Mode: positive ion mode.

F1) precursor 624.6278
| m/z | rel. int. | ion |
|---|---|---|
| 266.284 | 151 | C18H36N+ |
| 284.294 | 292 | C18H38NO+ |
| 302.305 | 78 | C18H40NO2+ |
| 340.357 | 145 | C22H46NO+ |
| 588.606 | 51 |  |
| 606.617 | 999 | C40H80NO2+ loss of H2O |
| 624.633 | 76 | C40H82NO3+ precursor |
Assignment: Ion formula C40H82NO3+; adduct and structure open. (p = 1.00). RT = 784 s CE 25.

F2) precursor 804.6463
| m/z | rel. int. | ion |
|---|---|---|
| 184.073 | 999 | C5H15NO4P+ |
| 185.076 | 36 |  |
| 804.647 | 69 | C45H91NO8P+ precursor |
Assignment: Fragments are those of a phosphatidylcholine. Mass fits PC 37:0, C45H90NO8P, as [M+H]+. RT = 785 s CE 25.

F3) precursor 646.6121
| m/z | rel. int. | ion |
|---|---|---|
| 250.252 | 89 | C17H32N+ |
| 262.252 | 999 | C18H32N+ |
| 264.268 | 81 | C18H34N+ |
| 280.263 | 157 | C18H34NO+ |
| 610.592 | 41 | C42H76NO+ loss of 2 H2O |
| 628.602 | 119 | C42H78NO2+ loss of H2O |
Assignment: C42H80NO3+; most likely C42H79NO3 as [M+H]+. No structure assigned. Likely class: Fatty Acyls. (p = 0.98). RT = 788 s CE 25.

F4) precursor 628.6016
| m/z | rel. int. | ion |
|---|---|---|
| 250.253 | 103 | C17H32N+ |
| 262.252 | 999 | C18H32N+ |
| 264.268 | 113 | C18H34N+ |
| 280.263 | 151 | C18H34NO+ |
| 610.591 | 47 | C42H76NO+ loss of H2O |
| 628.602 | 117 | C42H78NO2+ precursor |
Assignment: Ion formula C42H78NO2+; adduct and structure open. (p = 1.00). RT = 790 s CE 25.

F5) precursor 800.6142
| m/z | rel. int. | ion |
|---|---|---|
| 184.073 | 999 | C5H15NO4P+ |
| 659.596 | 90 | C43H79O4+ |
Assignment: Ion formula C45H87NO8P+; adduct and structure open. (p = 0.98). RT = 791 s CE 25.

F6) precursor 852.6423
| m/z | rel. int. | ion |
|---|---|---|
| 86.097 | 64 | C5H12N+ |
| 146.982 | 82 | C2H5NaO4P+ |
| 184.073 | 999 |  |
| 669.578 | 74 | C42H78NaO4+ |
| 793.581 | 76 |  |
Assignment: Ion formula C47H92NNaO8P+; adduct and structure open. Another ion of the same compound would help confirm this. (p = 0.96). RT = 795 s CE 25.

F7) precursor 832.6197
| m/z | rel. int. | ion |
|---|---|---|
| 79.055 | 33 |  |
| 81.070 | 33 |  |
| 86.097 | 47 | C5H12N+ |
| 91.055 | 31 |  |
| 93.070 | 45 | C7H9+ |
| 95.086 | 32 |  |
| 119.085 | 30 |  |
| 184.073 | 999 | C5H15NO4P+ |
| 185.077 | 189 |  |
| 186.078 | 65 |  |
| 350.378 | 46 | C24H48N+ |
| 385.273 | 590 |  |
| 448.355 | 213 | C24H51NO4P+ |
Assignment: Ion formula C49H87NO7P+; adduct and structure open. Likely class: Glycerophospholipids. (p = 0.96). RT = 800 s CE 25.

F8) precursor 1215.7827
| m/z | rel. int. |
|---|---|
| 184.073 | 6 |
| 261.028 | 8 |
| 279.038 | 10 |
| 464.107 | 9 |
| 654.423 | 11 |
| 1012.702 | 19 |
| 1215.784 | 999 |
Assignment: Unassigned. RT = 800 s CE 25.

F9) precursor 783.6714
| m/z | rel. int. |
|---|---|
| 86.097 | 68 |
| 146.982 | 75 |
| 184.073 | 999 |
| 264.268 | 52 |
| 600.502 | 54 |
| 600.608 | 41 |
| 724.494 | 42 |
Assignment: No annotation. RT = 801 s CE 25.

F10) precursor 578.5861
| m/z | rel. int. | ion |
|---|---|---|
| 81.070 | 16 | C6H9+ |
| 83.086 | 13 | C6H11+ |
| 85.101 | 5 | C6H13+ |
| 95.086 | 24 | C7H11+ |
| 97.101 | 9 | C7H13+ |
| 109.101 | 16 | C8H13+ |
| 111.117 | 6 | C8H15+ |
| 123.117 | 7 | C9H15+ |
| 238.252 | 18 | C16H32N+ |
| 256.263 | 28 | C16H34NO+ |
| 266.284 | 33 | C18H36N+ |
| 284.294 | 53 | C18H38NO+ |
| 312.325 | 79 | C20H42NO+ |
| 340.357 | 39 | C22H46NO+ |
| 560.575 | 24 | C38H74NO+ loss of H2O |
| 578.587 | 999 | C38H76NO2+ precursor |
Assignment: Ion formula C38H76NO2+; adduct and structure open. (p = 1.00). RT = 807 s CE 25.

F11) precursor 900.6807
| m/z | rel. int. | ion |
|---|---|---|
| 85.102 | 61 | C6H13+ |
| 86.097 | 215 | C5H12N+ |
| 146.982 | 316 | C2H5NaO4P+ |
| 184.073 | 41 |  |
| 695.633 | 132 |  |
| 717.614 | 417 | C47H82NaO3+ |
| 841.606 | 999 | C49H87NaO7P+ loss of C3H9N |
| 900.679 | 584 | C52H96NNaO7P+ precursor |
Assignment: C52H96NNaO7P+; most likely C52H96NO7P as [M+Na]+. No structure assigned. Likely class: Glycerophospholipids. (p = 0.93). RT = 808 s CE 25.

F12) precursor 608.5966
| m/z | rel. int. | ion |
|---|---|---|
| 236.237 | 239 | C16H30N+ |
| 238.252 | 86 | C16H32N+ |
| 250.252 | 999 | C17H32N+ |
| 254.247 | 34 |  |
| 264.268 | 287 | C18H34N+ |
| 268.263 | 138 | C17H34NO+ |
| 282.279 | 39 |  |
| 496.269 | 47 |  |
| 560.573 | 32 |  |
| 572.576 | 65 | C39H74NO+ loss of 2 H2O |
| 590.586 | 202 | C39H76NO2+ loss of H2O |
Assignment: C39H78NO3+; most likely C39H77NO3 as [M+H]+. No structure assigned. Likely class: Sphingolipids. (p = 1.00). RT = 816 s CE 25.

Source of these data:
Species: Homo sapiens
Instrument: ABI Sciex 6600 TripleTOF
Sample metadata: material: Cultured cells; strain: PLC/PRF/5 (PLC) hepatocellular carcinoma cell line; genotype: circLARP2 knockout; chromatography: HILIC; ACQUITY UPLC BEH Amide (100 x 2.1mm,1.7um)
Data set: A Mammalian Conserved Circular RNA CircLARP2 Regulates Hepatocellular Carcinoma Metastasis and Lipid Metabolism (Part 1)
